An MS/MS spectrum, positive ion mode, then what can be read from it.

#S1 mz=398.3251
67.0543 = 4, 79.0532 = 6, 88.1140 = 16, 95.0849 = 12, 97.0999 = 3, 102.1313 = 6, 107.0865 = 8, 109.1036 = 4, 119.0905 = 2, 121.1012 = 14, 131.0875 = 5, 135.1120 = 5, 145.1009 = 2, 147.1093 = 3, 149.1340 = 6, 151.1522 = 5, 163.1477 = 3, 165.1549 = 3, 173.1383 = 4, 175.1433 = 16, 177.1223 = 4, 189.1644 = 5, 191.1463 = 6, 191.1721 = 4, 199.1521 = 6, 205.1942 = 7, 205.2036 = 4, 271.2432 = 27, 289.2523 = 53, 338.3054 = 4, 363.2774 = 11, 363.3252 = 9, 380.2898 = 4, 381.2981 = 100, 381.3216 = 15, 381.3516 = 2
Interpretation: Ion formula C23H44NO4+; adduct and structure open. Retention 2.6 min.
Annotated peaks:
- m/z 381.2981 C23H41O4+ (NH3 lost)
- m/z 289.2523 C20H33O+ (C3H11NO3 lost)
- m/z 271.2432 C20H31+ (C3H13NO4 lost)
- m/z 205.1942 C15H25+ (C8H19NO4 lost)
- m/z 189.1644 C14H21+
- m/z 121.1012 C9H13+
- m/z 107.0865 C8H11+
- m/z 95.0849 C7H11+
- m/z 79.0532 C6H7+
- m/z 67.0543 C5H7+

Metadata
Sample origin: Homo sapiens
Sample: genotype: ACADM knockdown (shACADM4); strain: GSC 8-11; material: cultured cells
Title: Metabolomics Workbench ST000819 - GNPS - Looking for changes in lipid levels with knock out of ACADM (shACADM) (part II)
